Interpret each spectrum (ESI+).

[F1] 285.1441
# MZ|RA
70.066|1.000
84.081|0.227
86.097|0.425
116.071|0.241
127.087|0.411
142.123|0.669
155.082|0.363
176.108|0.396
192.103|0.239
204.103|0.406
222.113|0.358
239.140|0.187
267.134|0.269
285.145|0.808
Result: Ion formula probably C13H21N2O5+. (p = 0.55). Eluted at 1.6 min.
Peaks: 70.066 = C4H8N+; 84.081 = C5H10N+; 86.097 = C5H12N+; 116.071 = C5H10NO2+; 127.087 = C6H11N2O+; 142.123 = C8H16NO+; 155.082 = C7H11N2O2+; 176.108 = C11H14NO+; 192.103 = C11H14NO2+; 204.103 = C12H14NO2+; 222.113 = C12H16NO3+; 239.140 = C12H19N2O3+; 267.134 = C13H19N2O4+; 285.145 = C13H21N2O5+ precursor

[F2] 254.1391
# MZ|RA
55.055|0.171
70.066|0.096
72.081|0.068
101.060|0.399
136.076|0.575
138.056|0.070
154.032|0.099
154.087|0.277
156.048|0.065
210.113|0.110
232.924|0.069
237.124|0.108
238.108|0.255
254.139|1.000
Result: Composition C13H20NO4+; not identified further. (p = 0.93). Eluted at 1.6 min.
Peaks: 55.055 = C4H7+; 70.066 = C4H8N+; 72.081 = C4H10N+; 101.060 = C5H9O2+; 136.076 = C8H10NO+; 138.056 = C7H8NO2+; 154.087 = C8H12NO2+; 210.113 = C11H16NO3+; 238.108 = C12H16NO4+; 254.139 = C13H20NO4+ precursor

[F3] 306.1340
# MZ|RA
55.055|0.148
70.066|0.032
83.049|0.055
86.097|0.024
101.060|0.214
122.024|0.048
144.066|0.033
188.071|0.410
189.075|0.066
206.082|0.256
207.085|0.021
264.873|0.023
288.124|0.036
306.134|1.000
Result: Ion formula probably C16H20NO5+. (p = 0.74). Eluted at 1.6 min.
Peaks: 55.055 = C4H7+; 70.066 = C4H8N+; 83.049 = C5H7O+; 86.097 = C5H12N+; 101.060 = C5H9O2+; 122.024 = C6H4NO2+; 144.066 = C6H10NO3+; 188.071 = C11H10NO2+; 206.082 = C11H12NO3+; 288.124 = C16H18NO4+; 306.134 = C16H20NO5+ precursor

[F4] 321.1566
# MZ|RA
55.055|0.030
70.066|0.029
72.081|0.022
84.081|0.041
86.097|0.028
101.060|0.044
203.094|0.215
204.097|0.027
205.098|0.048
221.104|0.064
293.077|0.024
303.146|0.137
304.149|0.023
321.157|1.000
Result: Level 4: C15H20N4O4 | [M+H]+. Eluted at 1.7 min.
Peaks: 55.055 = C4H7+; 70.066 = C4H8N+; 72.081 = C4H10N+; 84.081 = C5H10N+; 86.097 = C5H12N+; 101.060 = C5H9O2+; 203.094 = C10H11N4O+; 221.104 = C10H13N4O2+; 303.146 = C15H19N4O3+; 321.157 = C15H21N4O4+ precursor

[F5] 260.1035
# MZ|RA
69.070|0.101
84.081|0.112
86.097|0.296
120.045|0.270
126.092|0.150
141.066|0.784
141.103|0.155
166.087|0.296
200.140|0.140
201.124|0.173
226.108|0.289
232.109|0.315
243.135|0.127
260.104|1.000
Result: Composition C13H14N3O3+; not identified further. This ion alone may not settle the call. (p = 0.96). Eluted at 1.8 min.
Peaks: 69.070 = C5H9+; 84.081 = C5H10N+; 120.045 = C7H6NO+; 141.066 = C6H9N2O2+; 166.087 = C9H12NO2+; 232.109 = C12H14N3O2+; 260.104 = C13H14N3O3+ precursor

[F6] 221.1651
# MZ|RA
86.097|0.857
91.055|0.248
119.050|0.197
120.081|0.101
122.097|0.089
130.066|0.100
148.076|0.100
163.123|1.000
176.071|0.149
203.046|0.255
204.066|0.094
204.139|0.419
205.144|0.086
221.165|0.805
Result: Likely formula C13H20N2O ([M+H]+, ion C13H21N2O+). (p = 0.92). Eluted at 1.8 min.
Possible structures for C13H20N2O [M+H]+ (probability): N-(5-aminopentyl)-2-phenylacetamide, NCCCCCNC(=O)Cc1ccccc1 (in silico) 0.20; not listed 0.80
Peaks: 86.097 = C5H12N+; 91.055 = C7H7+; 119.050 = C8H7O+; 120.081 = C8H10N+; 122.097 = C8H12N+; 148.076 = C9H10NO+; 163.123 = C10H15N2+; 204.139 = C13H18NO+; 221.165 = C13H21N2O+ precursor

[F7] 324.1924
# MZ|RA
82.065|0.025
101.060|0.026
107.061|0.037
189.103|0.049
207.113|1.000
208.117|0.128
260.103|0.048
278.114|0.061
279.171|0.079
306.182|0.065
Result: Ion formula probably C16H26N3O4+. (p = 0.79). Eluted at 1.9 min.
Peaks: 189.103 = C11H13N2O+; 207.113 = C11H15N2O2+; 279.171 = C15H23N2O3+; 306.182 = C16H24N3O3+

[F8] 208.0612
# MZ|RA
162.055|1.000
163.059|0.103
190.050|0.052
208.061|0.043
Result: Composition C10H10NO4+; not identified further. (p = 0.99). Eluted at 1.9 min.
Peaks: 162.055 = C9H8NO2+; 190.050 = C10H8NO3+; 208.061 = C10H10NO4+ precursor

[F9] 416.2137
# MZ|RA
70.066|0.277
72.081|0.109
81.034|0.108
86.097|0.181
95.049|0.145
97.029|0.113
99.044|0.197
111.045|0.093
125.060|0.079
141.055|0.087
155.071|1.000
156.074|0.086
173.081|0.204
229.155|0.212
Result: Composition C16H34NO11+; not identified further. (p = 0.97). Eluted at 1.9 min.
Peaks: 81.034 = C5H5O+; 95.049 = C6H7O+; 97.029 = C5H5O2+; 99.044 = C5H7O2+; 111.045 = C6H7O2+; 125.060 = C7H9O2+; 141.055 = C7H9O3+; 155.071 = C8H11O3+; 173.081 = C8H13O4+

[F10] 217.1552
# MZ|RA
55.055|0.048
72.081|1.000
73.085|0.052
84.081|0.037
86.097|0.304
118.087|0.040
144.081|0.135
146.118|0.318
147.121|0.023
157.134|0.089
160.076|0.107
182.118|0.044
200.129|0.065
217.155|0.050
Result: Level 3: related to the [M+H]+ ion of ValylIsoleucine, CCC(C)C(NC(=O)C(N)C(C)C)C(=O)O, with -CH2 (-14.0157 Da). Likely C10H20N2O3, observed as [M+H]+. The formula is firmer than the structure. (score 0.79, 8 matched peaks). Eluted at 2.0 min.
Peaks: 55.055 = C4H7+; 72.081 = C4H10N+; 84.081 = C5H10N+; 86.097 = C5H12N+; 118.087 = C5H12NO2+; 217.155 = C10H21N2O3+ precursor

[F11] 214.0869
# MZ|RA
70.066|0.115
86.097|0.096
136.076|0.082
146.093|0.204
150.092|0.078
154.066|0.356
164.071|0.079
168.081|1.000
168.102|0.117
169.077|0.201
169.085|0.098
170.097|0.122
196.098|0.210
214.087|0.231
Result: Ion formula probably C13H12NO2+. (p = 0.55). Eluted at 2.1 min.
Peaks: 154.066 = C11H8N+; 164.071 = C9H10NO2+; 168.081 = C12H10N+; 170.097 = C12H12N+; 214.087 = C13H12NO2+ precursor

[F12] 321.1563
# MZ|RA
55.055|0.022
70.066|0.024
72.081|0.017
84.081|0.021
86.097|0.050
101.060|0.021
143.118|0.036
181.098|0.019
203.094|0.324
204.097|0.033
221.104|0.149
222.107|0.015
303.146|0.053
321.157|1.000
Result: C15H21N4O4+ fits the precursor and fragments; [M+H]+ of C15H20N4O4. Structure not assigned. Eluted at 2.2 min.
Peaks: 55.055 = C4H7+; 70.066 = C4H8N+; 72.081 = C4H10N+; 84.081 = C5H10N+; 86.097 = C5H12N+; 101.060 = C5H9O2+; 143.118 = C7H15N2O+; 181.098 = C9H13N2O2+; 203.094 = C10H11N4O+; 221.104 = C10H13N4O2+; 303.146 = C15H19N4O3+; 321.157 = C15H21N4O4+ precursor

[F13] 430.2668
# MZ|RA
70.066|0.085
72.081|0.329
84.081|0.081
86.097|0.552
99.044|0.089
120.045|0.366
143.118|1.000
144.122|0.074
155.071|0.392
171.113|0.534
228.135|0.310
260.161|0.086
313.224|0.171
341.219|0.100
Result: Likely formula C19H35N5O6 ([M+H]+, ion C19H36N5O6+). Likely class: Polypeptides. (p = 0.96). Eluted at 2.2 min.
Peaks: 70.066 = C4H8N+; 72.081 = C4H10N+; 84.081 = C5H10N+; 86.097 = C5H12N+; 99.044 = C5H7O2+; 120.045 = C7H6NO+; 143.118 = C7H15N2O+; 155.071 = C8H11O3+; 171.113 = C8H15N2O2+; 228.135 = C10H18N3O3+; 260.161 = C11H22N3O4+; 313.224 = C15H29N4O3+; 341.219 = C16H29N4O4+

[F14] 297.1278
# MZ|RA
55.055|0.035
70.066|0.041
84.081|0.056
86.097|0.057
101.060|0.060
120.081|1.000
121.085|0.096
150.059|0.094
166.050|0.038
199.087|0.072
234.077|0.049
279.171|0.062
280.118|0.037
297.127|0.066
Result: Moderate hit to H-Phe-Met-OH, O=C(O)C(CCSC)NC(=O)C(N)Cc1ccccc1; C14H20N2O3S as [M+H]+. The formula is firmer than the structure. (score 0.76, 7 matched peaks). Eluted at 2.3 min.
Peaks: 70.066 = C4H8N+; 84.081 = C5H10N+; 86.097 = C5H12N+; 120.081 = C8H10N+; 150.059 = C5H12NO2S+; 297.127 = C14H21N2O3S+ precursor

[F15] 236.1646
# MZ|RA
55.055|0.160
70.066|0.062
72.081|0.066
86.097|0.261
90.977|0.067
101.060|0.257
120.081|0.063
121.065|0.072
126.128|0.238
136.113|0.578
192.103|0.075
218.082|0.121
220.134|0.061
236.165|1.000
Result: Composition C14H22NO2+; not identified further. (p = 0.99). Eluted at 2.3 min.
Peaks: 55.055 = C4H7+; 70.066 = C4H8N+; 72.081 = C4H10N+; 86.097 = C5H12N+; 101.060 = C5H9O2+; 120.081 = C8H10N+; 121.065 = C8H9O+; 126.128 = C8H16N+; 136.113 = C9H14N+; 192.103 = C11H14NO2+; 220.134 = C13H18NO2+; 236.165 = C14H22NO2+ precursor

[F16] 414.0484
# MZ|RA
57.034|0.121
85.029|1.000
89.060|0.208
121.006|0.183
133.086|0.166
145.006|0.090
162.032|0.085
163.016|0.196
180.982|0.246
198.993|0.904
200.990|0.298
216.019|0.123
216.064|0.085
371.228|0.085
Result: Composition C12H23Cl3NO8+; not identified further. (p = 1.00). Eluted at 2.4 min.
Peaks: 57.034 = C3H5O+; 85.029 = C4H5O2+; 89.060 = C4H9O2+; 121.006 = C4H6ClO2+; 133.086 = C6H13O3+; 145.006 = C6H6ClO2+; 162.032 = C6H9ClNO2+; 163.016 = C6H8ClO3+; 180.982 = C6H7Cl2O2+; 198.993 = C6H9Cl2O3+; 216.019 = C6H12Cl2NO3+; 216.064 = C6H15ClNO5+

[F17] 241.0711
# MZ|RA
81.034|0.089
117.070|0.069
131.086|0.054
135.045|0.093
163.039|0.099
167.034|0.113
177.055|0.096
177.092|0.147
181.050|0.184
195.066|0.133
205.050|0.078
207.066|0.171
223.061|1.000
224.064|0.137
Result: Likely formula C11H12O6 ([M+H]+, ion C11H13O6+). (p = 0.99). Eluted at 2.5 min.
Peaks: 81.034 = C5H5O+; 117.070 = C9H9+; 135.045 = C8H7O2+; 163.039 = C9H7O3+; 167.034 = C8H7O4+; 177.055 = C10H9O3+; 181.050 = C9H9O4+; 195.066 = C10H11O4+; 205.050 = C11H9O4+; 223.061 = C11H11O5+

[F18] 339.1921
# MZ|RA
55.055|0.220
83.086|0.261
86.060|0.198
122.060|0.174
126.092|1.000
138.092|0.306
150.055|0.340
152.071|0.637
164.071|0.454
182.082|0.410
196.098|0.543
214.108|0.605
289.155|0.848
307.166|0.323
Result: Ion formula probably C17H27N2O5+. This ion alone may not settle the call. (p = 0.58). Eluted at 2.8 min.
Peaks: 55.055 = C4H7+; 83.086 = C6H11+; 86.060 = C4H8NO+; 122.060 = C7H8NO+; 126.092 = C7H12NO+; 138.092 = C8H12NO+; 150.055 = C8H8NO2+; 152.071 = C8H10NO2+; 164.071 = C9H10NO2+; 182.082 = C9H12NO3+; 196.098 = C10H14NO3+; 214.108 = C10H16NO4+; 289.155 = C16H21N2O3+; 307.166 = C16H23N2O4+

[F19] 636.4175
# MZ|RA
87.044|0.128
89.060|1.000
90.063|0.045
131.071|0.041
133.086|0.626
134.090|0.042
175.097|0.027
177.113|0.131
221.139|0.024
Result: Likely formula C28H58O14 ([M+NH4]+, ion C28H62NO14+). Likely class: Organooxygen compounds. (p = 0.94). Eluted at 2.8 min.
Possible structures for C28H58O14 [M+NH4]+ (probability): CCOCCOCCOCCOCCOCCOCCOCCOCCOCCOCCOCCOCCOCCO 0.19; OCCOCCOCCOCCOCCOCCOCCCCOCCOCCOCCOCCOCCOCCO (in silico) 0.13; not listed 0.68
Peaks: 87.044 = C4H7O2+; 89.060 = C4H9O2+; 131.071 = C6H11O3+; 133.086 = C6H13O3+; 177.113 = C8H17O4+

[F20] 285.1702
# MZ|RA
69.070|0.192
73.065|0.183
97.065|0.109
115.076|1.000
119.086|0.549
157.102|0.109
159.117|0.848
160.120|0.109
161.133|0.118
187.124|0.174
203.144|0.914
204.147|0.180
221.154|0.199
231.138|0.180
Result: Composition C15H25O5+; not identified further. (p = 0.99). Eluted at 2.8 min.
Peaks: 69.070 = C5H9+; 73.065 = C4H9O+; 97.065 = C6H9O+; 115.076 = C6H11O2+; 119.086 = C9H11+; 157.102 = C12H13+; 159.117 = C12H15+; 161.133 = C12H17+; 203.144 = C14H19O+; 221.154 = C14H21O2+; 231.138 = C15H19O2+

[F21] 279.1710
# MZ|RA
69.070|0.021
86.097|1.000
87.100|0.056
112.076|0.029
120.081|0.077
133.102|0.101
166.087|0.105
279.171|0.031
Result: Likely formula C15H22N2O3 ([M+H]+, ion C15H23N2O3+). (p = 0.99). Eluted at 3.0 min.
Possible structures for C15H22N2O3 [M+H]+ (probability): H-Leu-Phe-OH, CC(C)CC(N)C(=O)NC(Cc1ccccc1)C(=O)O 0.18; H-Ile-Phe, CCC(C)C(N)C(=O)NC(Cc1ccccc1)C(=O)O 0.13; not listed 0.69
Peaks: 86.097 = C5H12N+; 120.081 = C8H10N+; 133.102 = C10H13+; 166.087 = C9H12NO2+; 279.171 = C15H23N2O3+ precursor

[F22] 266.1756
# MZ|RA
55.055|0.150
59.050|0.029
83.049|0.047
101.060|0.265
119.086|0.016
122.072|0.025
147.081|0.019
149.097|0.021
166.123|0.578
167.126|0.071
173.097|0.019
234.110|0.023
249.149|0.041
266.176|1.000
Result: Composition C15H24NO3+; not identified further. (p = 0.98). Eluted at 3.0 min.
Peaks: 55.055 = C4H7+; 59.050 = C3H7O+; 83.049 = C5H7O+; 101.060 = C5H9O2+; 166.123 = C10H16NO+; 249.149 = C15H21O3+; 266.176 = C15H24NO3+ precursor

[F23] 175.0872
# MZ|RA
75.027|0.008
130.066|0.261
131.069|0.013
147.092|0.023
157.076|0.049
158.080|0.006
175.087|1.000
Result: Likely formula C10H10N2O ([M+H]+, ion C10H11N2O+). (p = 0.97). Eluted at 3.1 min.
Possible structures for C10H10N2O [M+H]+ (probability): 2-amino-1-(1H-indol-3-yl)ethanone, NCC(=O)c1c[nH]c2ccccc12 0.16; not listed 0.84
Peaks: 130.066 = C9H8N+; 147.092 = C9H11N2+; 157.076 = C10H9N2+; 175.087 = C10H11N2O+ precursor

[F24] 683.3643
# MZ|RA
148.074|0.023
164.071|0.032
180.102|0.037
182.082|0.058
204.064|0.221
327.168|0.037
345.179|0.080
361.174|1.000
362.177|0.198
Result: No annotation. Eluted at 3.1 min.

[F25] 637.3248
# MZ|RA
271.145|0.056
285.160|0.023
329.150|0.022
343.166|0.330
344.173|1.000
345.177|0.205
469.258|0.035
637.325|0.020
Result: No confident match or formula. Eluted at 3.2 min.

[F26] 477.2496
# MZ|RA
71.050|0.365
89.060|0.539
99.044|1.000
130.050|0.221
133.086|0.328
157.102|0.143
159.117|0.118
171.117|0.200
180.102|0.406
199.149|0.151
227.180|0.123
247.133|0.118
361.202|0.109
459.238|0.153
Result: Composition C26H37O8+; not identified further. This ion alone may not settle the call. (p = 0.94). Eluted at 3.2 min.
Peaks: 71.050 = C4H7O+; 89.060 = C4H9O2+; 99.044 = C5H7O2+; 133.086 = C6H13O3+; 157.102 = C12H13+; 159.117 = C12H15+; 171.117 = C13H15+; 199.149 = C15H19+; 227.180 = C17H23+; 247.133 = C15H19O3+; 361.202 = C21H29O5+; 459.238 = C26H35O7+

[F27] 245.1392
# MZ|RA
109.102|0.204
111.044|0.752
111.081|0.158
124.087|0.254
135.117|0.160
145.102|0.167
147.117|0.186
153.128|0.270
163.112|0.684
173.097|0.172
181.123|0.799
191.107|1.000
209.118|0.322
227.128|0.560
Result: Likely formula C12H20O5 ([M+H]+, ion C12H21O5+). (p = 0.98). Eluted at 3.2 min.
Possible structures for C12H20O5 [M+H]+ (probability): 4-Oxododecanedioic acid, O=C(O)CCCCCCCC(=O)CCC(=O)O 0.18; not listed 0.82
Peaks: 109.102 = C8H13+; 111.044 = C6H7O2+; 111.081 = C7H11O+; 135.117 = C10H15+; 145.102 = C11H13+; 147.117 = C11H15+; 153.128 = C10H17O+; 163.112 = C11H15O+; 173.097 = C12H13O+; 181.123 = C11H17O2+; 191.107 = C12H15O2+; 209.118 = C12H17O3+; 227.128 = C12H19O4+

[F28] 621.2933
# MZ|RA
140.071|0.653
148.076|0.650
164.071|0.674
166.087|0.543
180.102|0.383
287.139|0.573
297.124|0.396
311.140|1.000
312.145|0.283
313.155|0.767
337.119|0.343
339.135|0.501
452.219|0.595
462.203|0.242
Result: Likely formula C33H40N4O8 ([M+H]+, ion C33H41N4O8+). (p = 0.97). Eluted at 3.3 min.
Peaks: 140.071 = C7H10NO2+; 148.076 = C9H10NO+; 164.071 = C9H10NO2+; 166.087 = C9H12NO2+; 180.102 = C10H14NO2+; 287.139 = C16H19N2O3+; 297.124 = C17H17N2O3+; 311.140 = C18H19N2O3+; 313.155 = C18H21N2O3+; 337.119 = C19H17N2O4+; 339.135 = C19H19N2O4+; 452.219 = C25H30N3O5+; 462.203 = C26H28N3O5+

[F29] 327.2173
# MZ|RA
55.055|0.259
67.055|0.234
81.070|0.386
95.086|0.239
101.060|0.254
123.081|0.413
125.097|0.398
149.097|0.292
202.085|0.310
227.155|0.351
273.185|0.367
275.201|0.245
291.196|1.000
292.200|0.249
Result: Likely formula C18H30O5 ([M+H]+, ion C18H31O5+). (p = 0.78). Eluted at 3.3 min.
Peaks: 55.055 = C4H7+; 67.055 = C5H7+; 81.070 = C6H9+; 95.086 = C7H11+; 101.060 = C5H9O2+; 123.081 = C8H11O+; 125.097 = C8H13O+; 149.097 = C10H13O+; 273.185 = C18H25O2+; 291.196 = C18H27O3+

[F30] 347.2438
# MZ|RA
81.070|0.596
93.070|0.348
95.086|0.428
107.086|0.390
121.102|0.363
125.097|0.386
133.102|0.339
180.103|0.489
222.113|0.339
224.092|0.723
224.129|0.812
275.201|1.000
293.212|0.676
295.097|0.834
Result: Likely formula C18H34O6 ([M+H]+, ion C18H35O6+). (p = 0.92). Eluted at 3.3 min.
Peaks: 81.070 = C6H9+; 93.070 = C7H9+; 95.086 = C7H11+; 107.086 = C8H11+; 121.102 = C9H13+; 125.097 = C8H13O+; 133.102 = C10H13+; 275.201 = C18H27O2+; 293.212 = C18H29O3+

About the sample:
Organism: Homo sapiens
Mass spectrometer: Q Exactive
Material form: lyophilized
Method: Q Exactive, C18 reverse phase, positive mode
Treatment: vegan diet
Extract: methanol-water (1:1)
Material: feces
Dataset: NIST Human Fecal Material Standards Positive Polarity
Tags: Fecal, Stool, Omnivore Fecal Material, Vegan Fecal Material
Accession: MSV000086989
